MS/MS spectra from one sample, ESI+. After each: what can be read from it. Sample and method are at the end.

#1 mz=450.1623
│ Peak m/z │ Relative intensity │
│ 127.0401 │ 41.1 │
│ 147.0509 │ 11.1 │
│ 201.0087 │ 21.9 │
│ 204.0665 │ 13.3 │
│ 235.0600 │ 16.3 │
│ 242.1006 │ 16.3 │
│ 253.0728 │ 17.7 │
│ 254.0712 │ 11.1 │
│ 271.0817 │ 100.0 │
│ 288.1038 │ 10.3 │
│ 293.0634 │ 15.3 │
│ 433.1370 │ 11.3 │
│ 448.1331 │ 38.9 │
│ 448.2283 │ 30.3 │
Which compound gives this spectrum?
Composition C18H28NO12+; not identified further. Another ion of the same compound would help confirm this. Observed at 1.2 min.
Fragment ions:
- 127.0401 C6H7O3+
- 204.0665 C11H10NO3+
- 235.0600 C12H11O5+
- 253.0728 C12H13O6+
- 271.0817 C12H15O7+
- 433.1370 C18H25O12+ loss of NH3

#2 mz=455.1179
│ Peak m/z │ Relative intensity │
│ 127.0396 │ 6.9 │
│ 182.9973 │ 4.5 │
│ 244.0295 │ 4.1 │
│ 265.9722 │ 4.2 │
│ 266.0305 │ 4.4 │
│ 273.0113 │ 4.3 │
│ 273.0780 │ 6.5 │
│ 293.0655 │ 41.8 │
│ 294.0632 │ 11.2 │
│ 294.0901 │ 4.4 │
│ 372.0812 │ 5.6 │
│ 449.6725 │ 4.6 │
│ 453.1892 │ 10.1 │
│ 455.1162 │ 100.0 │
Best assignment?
Composition C18H24NaO12+; not identified further. Another ion of the same compound would help confirm this. Observed at 1.2 min.
Fragment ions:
- 127.0396 C6H7O3+
- 273.0780 C15H13O5+
- 455.1162 precursor

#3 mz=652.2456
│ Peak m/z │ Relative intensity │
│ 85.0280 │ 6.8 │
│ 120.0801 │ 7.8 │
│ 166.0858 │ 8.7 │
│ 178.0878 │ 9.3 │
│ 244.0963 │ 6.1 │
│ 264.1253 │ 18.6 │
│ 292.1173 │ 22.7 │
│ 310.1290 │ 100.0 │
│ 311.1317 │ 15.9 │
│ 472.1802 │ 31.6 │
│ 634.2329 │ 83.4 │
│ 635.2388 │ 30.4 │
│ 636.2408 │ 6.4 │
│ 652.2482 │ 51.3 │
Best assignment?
C27H42NO17+; most likely C27H41NO17 as [M+H]+. No structure assigned. Observed at 1.2 min.
Fragment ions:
- 85.0280 C4H5O2+
- 120.0801 C8H10N+
- 166.0858 C9H12NO2+
- 178.0878 C10H12NO2+
- 244.0963 C14H14NO3+
- 292.1173 C15H18NO5+
- 310.1290 C15H20NO6+
- 634.2329 C27H40NO16+ loss of H2O
- 652.2482 precursor

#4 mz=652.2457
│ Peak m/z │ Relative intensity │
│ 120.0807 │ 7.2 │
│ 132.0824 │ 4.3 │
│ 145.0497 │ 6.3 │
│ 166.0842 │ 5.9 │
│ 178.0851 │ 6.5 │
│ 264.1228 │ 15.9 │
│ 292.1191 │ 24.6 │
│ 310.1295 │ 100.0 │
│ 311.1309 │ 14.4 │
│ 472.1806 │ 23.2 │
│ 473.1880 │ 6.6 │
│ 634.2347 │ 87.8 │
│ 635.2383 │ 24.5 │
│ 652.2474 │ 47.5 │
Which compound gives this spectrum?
C27H42NO17+; most likely C27H41NO17 as [M+H]+. No structure assigned. Observed at 1.3 min.
Fragment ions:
- 120.0807 C8H10N+
- 145.0497 C6H9O4+
- 264.1228 C14H18NO4+
- 292.1191 C15H18NO5+
- 310.1295 C15H20NO6+
- 472.1806 C21H30NO11+
- 473.1880 C18H33O14+
- 634.2347 C27H40NO16+ loss of H2O
- 652.2474 precursor

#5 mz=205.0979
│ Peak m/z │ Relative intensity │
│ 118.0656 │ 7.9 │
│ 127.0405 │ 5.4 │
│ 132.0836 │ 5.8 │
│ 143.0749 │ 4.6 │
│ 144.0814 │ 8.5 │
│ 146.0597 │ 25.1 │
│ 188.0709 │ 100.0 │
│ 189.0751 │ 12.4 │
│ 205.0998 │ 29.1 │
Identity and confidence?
Neutral formula C11H12N2O2 ([M+H]+); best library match Tryptophan, SMILES NC(Cc1c[nH]c2ccccc12)C(=O)O. The spectrum does not separate it from O=C(O)CNCc1c[nH]c2ccccc12. Class: Organoheterocyclic compounds / Indoles and derivatives. Observed at 1.3 min.
Fragment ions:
- 118.0656 C8H8N+ loss of C3H5NO2
- 144.0814 C10H10N+ loss of CH3NO2
- 146.0597 C9H8NO+ loss of C2H5NO
- 188.0709 C11H10NO2+ loss of NH3
- 205.0998 precursor

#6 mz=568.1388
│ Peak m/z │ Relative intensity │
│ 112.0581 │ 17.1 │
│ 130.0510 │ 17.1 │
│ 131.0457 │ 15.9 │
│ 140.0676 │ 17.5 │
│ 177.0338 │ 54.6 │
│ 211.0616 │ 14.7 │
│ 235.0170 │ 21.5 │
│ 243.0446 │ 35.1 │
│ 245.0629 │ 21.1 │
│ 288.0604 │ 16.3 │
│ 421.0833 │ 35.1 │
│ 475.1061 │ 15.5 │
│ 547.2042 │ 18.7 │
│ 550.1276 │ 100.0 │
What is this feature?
Ion C25H20F2N7O7+; neutral C25H19F2N7O7, RDBE 19; structure open. Observed at 1.7 min.
Fragment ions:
- 112.0581 C3H8F2NO+
- 130.0510 C5H8NO3+
- 131.0457 C4H7N2O3+
- 550.1276 C25H18F2N7O6+ loss of H2O

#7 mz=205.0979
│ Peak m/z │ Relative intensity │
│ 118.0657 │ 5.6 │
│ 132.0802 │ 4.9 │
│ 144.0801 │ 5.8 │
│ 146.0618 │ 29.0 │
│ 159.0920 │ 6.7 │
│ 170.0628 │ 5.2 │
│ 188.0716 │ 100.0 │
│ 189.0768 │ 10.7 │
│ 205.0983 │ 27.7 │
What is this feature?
Level 2: Tryptophan | C11H12N2O2 | [M+H]+ | c1ccc2c(CC(N)C(=O)O)c[nH]c2c1 Alternative with the same formula: O=C(O)CNCc1c[nH]c2ccccc12. Observed at 1.9 min.
Fragment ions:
- 118.0657 C8H8N+ loss of C3H5NO2
- 132.0802 C9H10N+ loss of C2H3NO2
- 159.0920 C10H11N2+ loss of CH2O2
- 188.0716 C11H10NO2+ loss of NH3
- 205.0983 precursor

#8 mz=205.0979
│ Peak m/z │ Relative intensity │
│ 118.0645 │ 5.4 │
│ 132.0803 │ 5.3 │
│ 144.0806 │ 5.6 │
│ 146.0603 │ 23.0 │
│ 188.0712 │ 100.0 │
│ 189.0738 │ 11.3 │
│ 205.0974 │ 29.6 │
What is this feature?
C11H12N2O2, seen as [M+H]+. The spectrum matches Tryptophan, NC(Cc1c[nH]c2ccccc12)C(=O)O (MSI level 2). The spectrum does not separate it from O=C(O)CNCc1c[nH]c2ccccc12. Belongs to Organoheterocyclic compounds > Indoles and derivatives. Observed at 1.9 min.
Fragment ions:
- 118.0645 C8H8N+ loss of C3H5NO2
- 132.0803 C9H10N+ loss of C2H3NO2
- 144.0806 C10H10N+ loss of CH3NO2
- 146.0603 C9H8NO+ loss of C2H5NO
- 188.0712 C11H10NO2+ loss of NH3
- 205.0974 precursor

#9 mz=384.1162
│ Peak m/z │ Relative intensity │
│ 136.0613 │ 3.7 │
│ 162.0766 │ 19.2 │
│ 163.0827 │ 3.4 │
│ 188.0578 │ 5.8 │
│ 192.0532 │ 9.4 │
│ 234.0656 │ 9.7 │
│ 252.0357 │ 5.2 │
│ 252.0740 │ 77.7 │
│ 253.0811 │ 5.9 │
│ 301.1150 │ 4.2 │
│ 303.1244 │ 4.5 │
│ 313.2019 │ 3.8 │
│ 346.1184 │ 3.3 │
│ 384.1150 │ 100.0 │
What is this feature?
Formula C14H17N5O8, ion [M+H]+. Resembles S-N6-succinyladenosine (O=C(O)CC(Nc1ncnc2c1ncn2C1OC(CO)C(O)C1O)C(=O)O) but not peak for peak; possibly an isomer. Observed at 2.5 min.
Fragment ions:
- 162.0766 C6H12NO4+
- 188.0578 C8H6N5O+
- 252.0740 C9H10N5O4+
- 384.1150 precursor

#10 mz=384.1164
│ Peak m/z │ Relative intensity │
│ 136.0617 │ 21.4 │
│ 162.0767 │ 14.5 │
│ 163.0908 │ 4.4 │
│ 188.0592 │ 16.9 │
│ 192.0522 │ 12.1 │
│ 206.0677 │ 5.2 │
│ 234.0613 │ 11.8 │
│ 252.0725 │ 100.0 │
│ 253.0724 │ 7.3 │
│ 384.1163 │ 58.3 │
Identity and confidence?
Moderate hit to S-N6-succinyladenosine, N(c1ncnc2c1ncn2C1OC(CO)C(O)C1O)C(CC(=O)O)C(=O)O; C14H17N5O8 as [M+H]+. The formula is firmer than the structure. Observed at 2.6 min.
Fragment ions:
- 162.0767 C6H12NO4+
- 188.0592 C10H8N2O2+•
- 192.0522 C7H6N5O2+
- 384.1163 precursor

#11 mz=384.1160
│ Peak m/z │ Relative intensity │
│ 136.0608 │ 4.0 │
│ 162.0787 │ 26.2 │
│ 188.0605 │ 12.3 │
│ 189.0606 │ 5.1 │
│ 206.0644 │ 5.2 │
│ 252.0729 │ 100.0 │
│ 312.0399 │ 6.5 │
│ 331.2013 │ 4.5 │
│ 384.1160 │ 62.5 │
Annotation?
Level 3: C14H17N5O8 | [M+H]+ | S-N6-succinyladenosine or isomer | C1(CO)OC(n2cnc3c(NC(CC(=O)O)C(=O)O)ncnc32)C(O)C1O. Observed at 2.6 min.
Fragment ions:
- 136.0608 C4H10NO4+
- 162.0787 C7H8N5+
- 252.0729 C9H10N5O4+
- 384.1160 precursor

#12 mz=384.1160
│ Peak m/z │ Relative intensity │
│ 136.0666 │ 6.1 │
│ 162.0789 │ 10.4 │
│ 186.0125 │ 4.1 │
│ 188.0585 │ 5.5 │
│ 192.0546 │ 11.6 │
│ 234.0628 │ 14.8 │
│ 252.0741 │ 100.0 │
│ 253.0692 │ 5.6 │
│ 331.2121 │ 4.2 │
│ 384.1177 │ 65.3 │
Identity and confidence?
C14H17N5O8, [M+H]+: S-N6-succinyladenosine or an isomer (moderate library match). OC1C(O)C(CO)OC1n1cnc2c(NC(CC(=O)O)C(=O)O)ncnc21. (Purine nucleosides). Observed at 2.6 min.
Fragment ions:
- 162.0789 C9H10N2O+•
- 192.0546 C9H8N2O3+•
- 252.0741 C9H10N5O4+
- 384.1177 precursor

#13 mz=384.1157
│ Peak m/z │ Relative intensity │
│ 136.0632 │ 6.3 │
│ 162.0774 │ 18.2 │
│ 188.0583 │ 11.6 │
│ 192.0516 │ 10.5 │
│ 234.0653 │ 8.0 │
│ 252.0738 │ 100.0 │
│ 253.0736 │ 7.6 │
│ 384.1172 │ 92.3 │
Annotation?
Level 2: S-N6-succinyladenosine | C14H17N5O8 | [M+H]+ | O=C(O)CC(Nc1ncnc2c1ncn2C1OC(CO)C(O)C1O)C(=O)O. Belongs to Purine nucleosides. Observed at 2.9 min.
Fragment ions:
- 252.0738 C9H10N5O4+ (piece *n1cnc2c(NC(CC(=O)O)C(=O)O)ncnc21)
- 253.0736 C13H9N4O2+
- 384.1172 precursor

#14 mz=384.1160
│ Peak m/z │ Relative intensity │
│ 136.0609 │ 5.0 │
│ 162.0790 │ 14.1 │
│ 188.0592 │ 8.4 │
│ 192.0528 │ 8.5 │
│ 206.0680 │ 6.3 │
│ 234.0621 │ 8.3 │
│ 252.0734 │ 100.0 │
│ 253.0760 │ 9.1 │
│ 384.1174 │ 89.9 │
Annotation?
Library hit: S-N6-succinyladenosine; C14H17N5O8; [M+H]+; O=C(O)CC(Nc1ncnc2c1ncn2C1OC(CO)C(O)C1O)C(=O)O. No standard was run, so an isomer is possible. Observed at 2.9 min.
Fragment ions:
- 136.0609 C4H10NO4+
- 162.0790 C9H10N2O+•
- 192.0528 C7H6N5O2+
- 206.0680 C8H8N5O2+
- 252.0734 C9H10N5O4+ (piece *n1cnc2c(NC(CC(=O)O)C(=O)O)ncnc21)
- 384.1174 precursor

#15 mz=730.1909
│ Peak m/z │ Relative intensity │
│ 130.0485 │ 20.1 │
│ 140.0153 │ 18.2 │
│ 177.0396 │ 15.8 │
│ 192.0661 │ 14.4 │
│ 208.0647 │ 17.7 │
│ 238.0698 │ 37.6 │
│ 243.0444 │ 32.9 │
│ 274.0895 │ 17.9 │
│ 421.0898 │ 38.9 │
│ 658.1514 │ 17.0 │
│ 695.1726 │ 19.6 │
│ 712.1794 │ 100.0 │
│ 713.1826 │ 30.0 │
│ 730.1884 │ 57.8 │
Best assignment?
Formula C35H26F3N7O8 ([M+H]+), rings plus double bonds: 25. No structure assigned. Observed at 3.0 min.
Fragment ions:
- 658.1514 C31H22F2N7O8+ loss of C4H5F
- 695.1726 C35H25F2N6O8+ loss of H2FN
- 712.1794 C35H25F3N7O7+ loss of H2O
- 730.1884 precursor

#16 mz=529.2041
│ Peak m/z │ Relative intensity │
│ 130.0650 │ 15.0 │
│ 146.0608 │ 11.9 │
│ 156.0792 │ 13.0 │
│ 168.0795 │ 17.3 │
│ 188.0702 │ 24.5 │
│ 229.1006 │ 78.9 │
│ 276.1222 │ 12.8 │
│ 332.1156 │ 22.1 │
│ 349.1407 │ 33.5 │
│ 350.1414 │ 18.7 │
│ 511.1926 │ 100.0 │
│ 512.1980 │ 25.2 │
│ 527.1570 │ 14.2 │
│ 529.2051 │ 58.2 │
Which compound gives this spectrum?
C23H33N2O12+; most likely C23H32N2O12 as [M+H]+. No structure assigned. Observed at 3.0 min.
Fragment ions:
- 130.0650 C9H8N+
- 146.0608 C9H8NO+
- 168.0795 C9H12O3+•
- 188.0702 C11H10NO2+
- 229.1006 C18H13+
- 276.1222 C15H18NO4+
- 349.1407 C17H21N2O6+
- 350.1414 C21H20NO4+
- 511.1926 C23H31N2O11+ loss of H2O
- 529.2051 precursor
Structure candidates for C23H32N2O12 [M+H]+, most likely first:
- NC(Cc1c[nH]c2ccccc12)C(=O)OC1C(OC2(CO)OC(CO)C(O)C2O)OC(CO)C(O)C1O: 12%
- not listed: 88%

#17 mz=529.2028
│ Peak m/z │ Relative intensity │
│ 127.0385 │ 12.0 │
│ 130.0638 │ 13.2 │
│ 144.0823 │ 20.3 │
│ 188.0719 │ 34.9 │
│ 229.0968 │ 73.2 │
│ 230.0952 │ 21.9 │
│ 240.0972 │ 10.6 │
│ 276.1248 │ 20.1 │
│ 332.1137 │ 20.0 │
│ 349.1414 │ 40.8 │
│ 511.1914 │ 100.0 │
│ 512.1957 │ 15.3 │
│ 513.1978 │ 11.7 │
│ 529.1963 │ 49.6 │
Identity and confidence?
C23H33N2O12+; most likely C23H32N2O12 as [M+H]+. No structure assigned. Observed at 3.0 min.
Fragment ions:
- 127.0385 C6H7O3+
- 188.0719 C11H10NO2+
- 229.0968 C13H13N2O2+
- 230.0952 C14H14O3+•
- 276.1248 C15H18NO4+
- 332.1137 C17H18NO6+
- 349.1414 C17H21N2O6+
- 511.1914 C23H31N2O11+ loss of H2O
Structure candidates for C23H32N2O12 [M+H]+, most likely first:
- NC(Cc1c[nH]c2ccccc12)C(=O)OC1C(OC2(CO)OC(CO)C(O)C2O)OC(CO)C(O)C1O: 12%
- not listed: 88%

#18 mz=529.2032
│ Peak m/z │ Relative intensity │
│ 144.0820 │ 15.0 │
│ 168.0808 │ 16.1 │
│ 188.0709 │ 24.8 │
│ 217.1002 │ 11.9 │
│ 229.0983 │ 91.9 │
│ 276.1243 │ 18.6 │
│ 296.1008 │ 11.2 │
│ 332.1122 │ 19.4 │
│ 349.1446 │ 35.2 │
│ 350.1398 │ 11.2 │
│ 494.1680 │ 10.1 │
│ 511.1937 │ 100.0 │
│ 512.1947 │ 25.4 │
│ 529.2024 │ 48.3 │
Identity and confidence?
C23H33N2O12+; most likely C23H32N2O12 as [M+H]+. No structure assigned. Observed at 3.0 min.
Fragment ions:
- 144.0820 C10H10N+
- 168.0808 C12H10N+
- 188.0709 C11H10NO2+
- 229.0983 C13H13N2O2+
- 276.1243 C15H18NO4+
- 296.1008 C13H16N2O6+•
- 332.1122 C17H18NO6+
- 350.1398 C21H20NO4+
- 494.1680 C23H28NO11+ loss of H2O + NH3
- 511.1937 C23H31N2O11+ loss of H2O
- 529.2024 precursor
Structure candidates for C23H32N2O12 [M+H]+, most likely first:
- NC(Cc1c[nH]c2ccccc12)C(=O)OC1C(OC2(CO)OC(CO)C(O)C2O)OC(CO)C(O)C1O: 12%
- not listed: 88%

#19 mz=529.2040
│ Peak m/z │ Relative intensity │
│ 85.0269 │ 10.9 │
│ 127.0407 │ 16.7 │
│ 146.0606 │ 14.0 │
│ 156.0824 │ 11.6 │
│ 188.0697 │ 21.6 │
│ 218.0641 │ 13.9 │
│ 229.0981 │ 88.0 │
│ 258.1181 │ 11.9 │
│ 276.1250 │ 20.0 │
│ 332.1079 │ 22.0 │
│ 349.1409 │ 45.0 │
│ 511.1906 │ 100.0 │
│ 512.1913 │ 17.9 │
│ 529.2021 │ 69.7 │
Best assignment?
C23H33N2O12+; most likely C23H32N2O12 as [M+H]+. No structure assigned. Observed at 3.0 min.
Fragment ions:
- 146.0606 C9H8NO+
- 229.0981 C13H13N2O2+
- 258.1181 C8H20NO8+
- 276.1250 C15H18NO4+
- 349.1409 C17H21N2O6+
- 511.1906 C23H31N2O11+ loss of H2O
- 529.2021 precursor
Structure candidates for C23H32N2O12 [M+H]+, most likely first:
- NC(Cc1c[nH]c2ccccc12)C(=O)OC1C(OC2(CO)OC(CO)C(O)C2O)OC(CO)C(O)C1O: 12%
- not listed: 88%

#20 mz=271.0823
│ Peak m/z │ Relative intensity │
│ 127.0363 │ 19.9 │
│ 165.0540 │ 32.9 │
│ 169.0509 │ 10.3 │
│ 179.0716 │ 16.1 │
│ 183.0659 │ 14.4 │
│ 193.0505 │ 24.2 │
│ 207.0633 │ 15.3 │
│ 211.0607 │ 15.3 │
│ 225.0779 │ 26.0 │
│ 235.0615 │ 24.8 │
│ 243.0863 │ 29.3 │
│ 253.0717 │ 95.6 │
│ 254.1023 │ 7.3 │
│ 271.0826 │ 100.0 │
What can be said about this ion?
Composition C12H15O7+; not identified further. Observed at 3.0 min.
Fragment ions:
- 165.0540 C9H9O3+
- 169.0509 C8H9O4+
- 179.0716 C10H11O3+ loss of C2H4O4
- 183.0659 C9H11O4+ loss of C3H4O3
- 193.0505 C10H9O4+ loss of C2H6O3
- 211.0607 C10H11O5+ loss of C2H4O2
- 235.0615 C12H11O5+ loss of 2 H2O
- 243.0863 C11H15O6+ loss of CO
- 253.0717 C12H13O6+ loss of H2O
- 271.0826 precursor

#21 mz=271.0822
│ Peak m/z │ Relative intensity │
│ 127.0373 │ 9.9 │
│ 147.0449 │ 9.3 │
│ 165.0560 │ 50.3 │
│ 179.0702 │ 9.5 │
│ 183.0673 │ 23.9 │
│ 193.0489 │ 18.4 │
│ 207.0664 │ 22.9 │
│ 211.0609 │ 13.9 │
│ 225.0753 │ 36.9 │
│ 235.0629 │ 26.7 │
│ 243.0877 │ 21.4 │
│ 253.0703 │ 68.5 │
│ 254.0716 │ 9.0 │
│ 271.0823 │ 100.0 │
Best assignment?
Composition C12H15O7+; not identified further. Observed at 3.1 min.
Fragment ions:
- 147.0449 C9H7O2+
- 165.0560 C9H9O3+
- 179.0702 C10H11O3+ loss of C2H4O4
- 193.0489 C10H9O4+ loss of C2H6O3
- 207.0664 C11H11O4+ loss of CH2O2 + H2O
- 211.0609 C10H11O5+ loss of C2H4O2
- 225.0753 C11H13O5+ loss of CH2O2
- 243.0877 C11H15O6+ loss of CO
- 253.0703 C12H13O6+ loss of H2O
- 271.0823 precursor

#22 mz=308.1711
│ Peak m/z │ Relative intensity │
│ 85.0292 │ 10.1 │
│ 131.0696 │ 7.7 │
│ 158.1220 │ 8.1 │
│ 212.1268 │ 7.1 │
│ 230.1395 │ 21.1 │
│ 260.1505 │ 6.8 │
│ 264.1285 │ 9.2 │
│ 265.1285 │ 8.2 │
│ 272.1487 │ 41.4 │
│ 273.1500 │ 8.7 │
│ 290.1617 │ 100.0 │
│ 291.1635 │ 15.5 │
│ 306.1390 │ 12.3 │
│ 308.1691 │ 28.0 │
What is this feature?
Best ion formula, uncertain: C13H26NO7+. Observed at 3.1 min.
Fragment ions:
- 85.0292 C4H5O2+
- 131.0696 C6H11O3+
- 230.1395 C11H20NO4+ loss of C2H6O3
- 260.1505 C12H22NO5+ loss of CH4O2
- 265.1285 C11H21O7+ loss of C2H5N
- 272.1487 C13H22NO5+ loss of 2 H2O
- 290.1617 C13H24NO6+ loss of H2O
- 308.1691 precursor

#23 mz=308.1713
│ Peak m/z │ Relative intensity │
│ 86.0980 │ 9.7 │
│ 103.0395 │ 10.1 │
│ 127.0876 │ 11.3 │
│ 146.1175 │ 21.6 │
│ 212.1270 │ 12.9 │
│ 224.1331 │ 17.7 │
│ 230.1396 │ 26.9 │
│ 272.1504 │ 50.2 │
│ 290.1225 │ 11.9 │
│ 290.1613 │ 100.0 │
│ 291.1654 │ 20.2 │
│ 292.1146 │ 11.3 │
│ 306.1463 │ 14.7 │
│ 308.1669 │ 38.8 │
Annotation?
Composition C13H26NO7+; not identified further. Observed at 3.1 min.
Fragment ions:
- 103.0395 C4H7O3+
- 146.1175 C7H16NO2+
- 230.1396 C11H20NO4+ loss of C2H6O3
- 272.1504 C13H22NO5+ loss of 2 H2O
- 290.1613 C13H24NO6+ loss of H2O

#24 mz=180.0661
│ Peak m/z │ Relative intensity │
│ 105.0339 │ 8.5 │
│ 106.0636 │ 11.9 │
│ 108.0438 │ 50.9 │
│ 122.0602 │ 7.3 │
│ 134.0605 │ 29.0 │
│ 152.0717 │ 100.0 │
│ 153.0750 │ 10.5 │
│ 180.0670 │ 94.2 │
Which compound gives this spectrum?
Composition C9H10NO3+; not identified further. Observed at 3.2 min.
Fragment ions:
- 105.0339 C7H5O+ loss of C2H5NO2
- 108.0438 C6H6NO+ loss of C3H4O2
- 122.0602 C7H8NO+ loss of C2H2O2
- 134.0605 C8H8NO+ loss of CH2O2
- 152.0717 C8H10NO2+ loss of CO
- 180.0670 precursor

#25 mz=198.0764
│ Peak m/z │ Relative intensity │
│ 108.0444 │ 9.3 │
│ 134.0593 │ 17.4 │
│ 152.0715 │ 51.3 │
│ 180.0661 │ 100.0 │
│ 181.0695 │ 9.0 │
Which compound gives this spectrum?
C9H12NO4+; most likely C9H11NO4 as [M+H]+. No structure assigned. Observed at 3.2 min.
Fragment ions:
- 108.0444 C6H6NO+ loss of C3H6O3
- 152.0715 C8H10NO2+ loss of CH2O2
- 180.0661 C9H10NO3+ loss of H2O
Structure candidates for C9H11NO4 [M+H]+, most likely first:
- 2-[2-formyl-5-(hydroxymethyl)pyrrol-1-yl]propanoic acid, CC(C(=O)O)n1c(C=O)ccc1CO (in silico): 7%
- alapyridaine, CC(C(=O)[O-])[n+]1cc(O)ccc1CO: 4%
- not listed: 89%

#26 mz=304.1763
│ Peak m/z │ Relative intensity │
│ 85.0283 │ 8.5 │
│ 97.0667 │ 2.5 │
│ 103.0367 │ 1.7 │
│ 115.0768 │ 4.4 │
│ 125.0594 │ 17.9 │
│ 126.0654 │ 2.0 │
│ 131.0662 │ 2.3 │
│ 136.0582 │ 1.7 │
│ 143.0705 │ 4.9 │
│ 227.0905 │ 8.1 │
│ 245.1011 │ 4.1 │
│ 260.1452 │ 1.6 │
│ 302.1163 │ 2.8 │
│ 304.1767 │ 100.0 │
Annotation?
Composition C14H26NO6+; not identified further. Observed at 3.2 min.
Fragment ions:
- 85.0283 C4H5O2+
- 125.0594 C7H9O2+
- 143.0705 C7H11O3+
- 245.1011 C11H17O6+ loss of C3H9N
- 304.1767 precursor

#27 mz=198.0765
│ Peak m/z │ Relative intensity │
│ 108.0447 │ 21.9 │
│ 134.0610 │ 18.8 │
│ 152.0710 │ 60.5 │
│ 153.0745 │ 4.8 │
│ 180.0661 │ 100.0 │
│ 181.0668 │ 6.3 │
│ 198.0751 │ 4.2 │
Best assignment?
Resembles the [M+H]+ spectrum of DIBOA (O=C1C(O)Oc2ccccc2N1O, m/z 182.0448); the precursor differs by +CH4. Likely C9H11NO4, observed as [M+H]+. The scaffold is a hypothesis. Observed at 3.2 min.
Fragment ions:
- 108.0447 C6H6NO+ loss of C3H6O3
- 134.0610 C8H8NO+ loss of CH2O2 + H2O
- 152.0710 C8H10NO2+ loss of CH2O2
- 180.0661 C9H10NO3+ loss of H2O
- 198.0751 precursor

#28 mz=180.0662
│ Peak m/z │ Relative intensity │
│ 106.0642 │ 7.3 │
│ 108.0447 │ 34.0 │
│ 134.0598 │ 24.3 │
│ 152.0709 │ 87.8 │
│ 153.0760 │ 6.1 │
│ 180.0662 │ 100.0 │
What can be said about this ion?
Composition C9H10NO3+; not identified further. Observed at 3.2 min.
Fragment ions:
- 108.0447 C6H6NO+ loss of C3H4O2
- 134.0598 C8H8NO+ loss of CH2O2
- 152.0709 C8H10NO2+ loss of CO
- 180.0662 precursor
Structure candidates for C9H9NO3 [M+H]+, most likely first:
- CC1C(=O)OCc2ccc(C=O)n21: 10%
- not listed: 90%

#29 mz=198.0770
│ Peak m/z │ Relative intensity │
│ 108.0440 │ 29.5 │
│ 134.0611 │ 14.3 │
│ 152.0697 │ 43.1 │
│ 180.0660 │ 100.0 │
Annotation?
C9H12NO4+; most likely C9H11NO4 as [M+H]+. No structure assigned. Observed at 3.2 min.
Fragment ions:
- 108.0440 C6H6NO+ loss of C3H6O3
- 134.0611 C8H8NO+ loss of CH2O2 + H2O
- 180.0660 C9H10NO3+ loss of H2O
Structure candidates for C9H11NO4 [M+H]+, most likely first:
- 2-[2-formyl-5-(hydroxymethyl)pyrrol-1-yl]propanoic acid, CC(C(=O)O)n1c(C=O)ccc1CO (in silico): 7%
- alapyridaine, CC(C(=O)[O-])[n+]1cc(O)ccc1CO: 4%
- not listed: 89%

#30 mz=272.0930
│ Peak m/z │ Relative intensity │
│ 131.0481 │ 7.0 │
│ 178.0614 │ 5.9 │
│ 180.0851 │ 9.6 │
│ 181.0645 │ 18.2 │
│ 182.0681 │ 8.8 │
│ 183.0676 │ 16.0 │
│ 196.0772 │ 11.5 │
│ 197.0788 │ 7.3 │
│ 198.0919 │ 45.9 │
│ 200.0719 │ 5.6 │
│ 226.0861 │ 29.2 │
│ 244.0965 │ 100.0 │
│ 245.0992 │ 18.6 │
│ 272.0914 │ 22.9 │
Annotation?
Composition C15H14NO4+; not identified further. Class: Carboxylic acids and derivatives. Observed at 3.9 min.
Fragment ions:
- 181.0645 C13H9O+ loss of C2H5NO3
- 183.0676 C12H9NO+•
- 196.0772 C13H10NO+ loss of C2H4O3
- 198.0919 C13H12NO+ loss of C2H2O3
- 200.0719 C12H10NO2+ loss of C3H4O2
- 226.0861 C14H12NO2+ loss of CH2O2
- 244.0965 C14H14NO3+ loss of CO
- 272.0914 precursor
Structure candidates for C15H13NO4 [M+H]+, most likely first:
- O=Cc1ccc2n1C(Cc1ccc(O)cc1)C(=O)OC2: 11%
- not listed: 89%

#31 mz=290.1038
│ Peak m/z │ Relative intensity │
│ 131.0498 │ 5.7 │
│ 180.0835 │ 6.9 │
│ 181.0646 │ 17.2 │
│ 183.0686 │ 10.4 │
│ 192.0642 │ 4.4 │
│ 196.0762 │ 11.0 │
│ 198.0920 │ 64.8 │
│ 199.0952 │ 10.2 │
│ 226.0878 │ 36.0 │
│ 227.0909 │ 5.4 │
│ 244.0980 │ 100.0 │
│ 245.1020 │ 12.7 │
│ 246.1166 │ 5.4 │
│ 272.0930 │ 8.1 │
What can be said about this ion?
C15H16NO5+; most likely C15H15NO5 as [M+H]+. No structure assigned. Observed at 3.9 min.
Fragment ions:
- 131.0498 C9H7O+
- 181.0646 C13H9O+
- 183.0686 C12H9NO+•
- 196.0762 C13H10NO+ loss of C2H6O4
- 198.0920 C13H12NO+ loss of C2H4O4
- 226.0878 C14H12NO2+ loss of CH2O2 + H2O
- 244.0980 C14H14NO3+ loss of CH2O2
- 272.0930 C15H14NO4+ loss of H2O

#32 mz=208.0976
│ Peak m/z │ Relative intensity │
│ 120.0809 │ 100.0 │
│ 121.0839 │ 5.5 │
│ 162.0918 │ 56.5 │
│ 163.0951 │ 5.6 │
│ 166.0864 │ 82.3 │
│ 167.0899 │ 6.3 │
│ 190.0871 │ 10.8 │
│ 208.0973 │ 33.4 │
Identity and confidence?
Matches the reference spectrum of N-acetylphenylalanine. Formula C11H13NO3, ion [M+H]+, structure CC(=O)NC(Cc1ccccc1)C(=O)O. Observed at 4.0 min.
Fragment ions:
- 120.0809 C8H10N+ phenylalanine immonium
- 162.0918 C10H12NO+ loss of CH2O2
- 166.0864 C9H12NO2+ loss of C2H2O
- 190.0871 C11H12NO2+ loss of H2O
- 208.0973 precursor

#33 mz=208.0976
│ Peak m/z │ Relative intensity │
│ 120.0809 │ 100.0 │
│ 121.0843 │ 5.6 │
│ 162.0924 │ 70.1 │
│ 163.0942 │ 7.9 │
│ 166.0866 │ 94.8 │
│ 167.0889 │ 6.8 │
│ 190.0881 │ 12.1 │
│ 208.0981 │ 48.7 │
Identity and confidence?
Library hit: N-acetylphenylalanine; C11H13NO3; [M+H]+; CC(=O)NC(Cc1ccccc1)C(=O)O. Class: Organic acids and derivatives / Carboxylic acids and derivatives. Observed at 4.0 min.
Fragment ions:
- 120.0809 C8H10N+ phenylalanine immonium
- 162.0924 C10H12NO+ loss of CH2O2
- 166.0866 C9H12NO2+ loss of C2H2O
- 208.0981 precursor

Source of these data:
Organism or sample type: Mus musculus
Instrument: maXis
This injection: material: liver; treatment: poly I:C, no Streptococcus
Dataset: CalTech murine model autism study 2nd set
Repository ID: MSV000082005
